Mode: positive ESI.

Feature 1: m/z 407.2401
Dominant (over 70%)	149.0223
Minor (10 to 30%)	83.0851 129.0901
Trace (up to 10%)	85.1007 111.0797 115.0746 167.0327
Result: C23H35O6+; most likely C23H34O6 as [M+H]+. No structure assigned. Observed at 10.6 min.
Fragment ions: 83.0851 C6H11+; 111.0797 C7H11O+; 129.0901 C7H13O2+; 149.0223 C8H5O3+; 167.0327 C8H7O4+

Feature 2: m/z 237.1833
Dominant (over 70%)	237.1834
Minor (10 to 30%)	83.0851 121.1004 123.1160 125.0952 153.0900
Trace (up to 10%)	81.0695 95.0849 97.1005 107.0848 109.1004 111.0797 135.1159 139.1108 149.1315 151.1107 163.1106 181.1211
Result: The ion is C15H25O2+. Observed at 10.6 min.
Fragment ions: 81.0695 C6H9+ (loss of C9H16O2); 83.0851 C6H11+ (loss of C9H14O2); 95.0849 C7H11+ (loss of C8H14O2); 97.1005 C7H13+ (loss of C8H12O2); 107.0848 C8H11+ (loss of C7H14O2); 109.1004 C8H13+ (loss of C7H12O2); 111.0797 C7H11O+ (loss of C8H14O); 121.1004 C9H13+ (loss of C6H12O2); 123.1160 C9H15+ (loss of C6H10O2); 125.0952 C8H13O+ (loss of C7H12O); 135.1159 C10H15+ (loss of C5H10O2); 139.1108 C9H15O+ (loss of C6H10O); 149.1315 C11H17+ (loss of C4H8O2); 151.1107 C10H15O+ (loss of C5H10O); 153.0900 C9H13O2+ (loss of C6H12); 163.1106 C11H15O+ (loss of C4H10O); 181.1211 C11H17O2+ (loss of C4H8); 237.1834 C15H25O2+ precursor

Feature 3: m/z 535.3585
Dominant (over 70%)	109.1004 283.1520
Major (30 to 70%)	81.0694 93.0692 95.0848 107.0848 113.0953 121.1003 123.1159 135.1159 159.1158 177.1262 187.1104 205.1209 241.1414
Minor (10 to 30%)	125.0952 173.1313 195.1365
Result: The ion is C31H51O7+. Observed at 10.5 min.
Fragment ions: 81.0694 C6H9+; 93.0692 C7H9+; 95.0848 C7H11+; 107.0848 C8H11+; 109.1004 C8H13+; 113.0953 C7H13O+; 121.1003 C9H13+; 123.1159 C9H15+; 125.0952 C8H13O+; 135.1159 C10H15+; 159.1158 C12H15+; 173.1313 C13H17+; 177.1262 C12H17O+; 187.1104 C13H15O+; 195.1365 C12H19O2+; 205.1209 C13H17O2+; 241.1414 C13H21O4+; 283.1520 C15H23O5+

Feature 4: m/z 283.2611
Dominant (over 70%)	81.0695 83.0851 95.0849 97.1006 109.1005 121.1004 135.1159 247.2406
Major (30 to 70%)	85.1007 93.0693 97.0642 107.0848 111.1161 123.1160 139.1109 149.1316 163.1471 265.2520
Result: Level 3: C18H34O2 | [M+H]+ | FA 18:1 or isomer. Compound class: fatty acid. Observed at 10.6 min.
Fragment ions: 81.0695 C6H9+; 83.0851 C6H11+; 85.1007 C6H13+ (loss of C12H22O2); 93.0693 C7H9+ (loss of C11H26O2); 95.0849 C7H11+ (loss of C11H24O2); 97.0642 C6H9O+ (loss of C12H26O); 97.1006 C7H13+ (loss of C11H22O2); 107.0848 C8H11+ (loss of C10H24O2); 109.1005 C8H13+ (loss of C10H22O2); 111.1161 C8H15+ (loss of C10H20O2); 121.1004 C9H13+ (loss of C9H22O2); 123.1160 C9H15+ (loss of C9H20O2); 135.1159 C10H15+ (loss of C8H20O2); 139.1109 C9H15O+ (loss of C9H20O); 149.1316 C11H17+ (loss of C7H18O2); 247.2406 C18H31+ (loss of 2 H2O)

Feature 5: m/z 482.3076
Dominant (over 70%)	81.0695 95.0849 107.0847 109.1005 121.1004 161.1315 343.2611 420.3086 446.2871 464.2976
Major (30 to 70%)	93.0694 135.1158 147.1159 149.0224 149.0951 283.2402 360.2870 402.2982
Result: Tentative composition C26H44NO7+. Observed at 10.5 min.
Fragment ions: 81.0695 C6H9+; 93.0694 C7H9+; 95.0849 C7H11+; 107.0847 C8H11+; 109.1005 C8H13+; 121.1004 C9H13+; 135.1158 C10H15+; 147.1159 C11H15+; 149.0224 C8H5O3+; 149.0951 C10H13O+; 161.1315 C12H17+; 283.2402 C21H31+ (loss of C5H13NO7); 343.2611 C23H35O2+ (loss of C3H9NO5); 360.2870 C23H38NO2+ (loss of C3H6O5); 402.2982 C25H40NO3+ (loss of CH4O4); 420.3086 C25H42NO4+ (loss of CH2O3); 446.2871 C26H40NO5+ (loss of 2 H2O); 464.2976 C26H42NO6+ (loss of H2O)

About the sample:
Source given for the study: environmental samples
Mass spectrometer: Q Exactive
Preparation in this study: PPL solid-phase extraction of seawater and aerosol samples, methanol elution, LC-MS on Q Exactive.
Study design: Non-targeted metabolomics of solid-phase extracted dissolved organic matter from seawater and sea spray aerosol produced in a marine aerosol reactor tank during induced phytoplankton blooms. Samples come from several bloom stages and blanks.
Extract: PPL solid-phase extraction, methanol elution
Time: bloom 2A
Project: IIN - MART2018 Sea Spray Aerosol
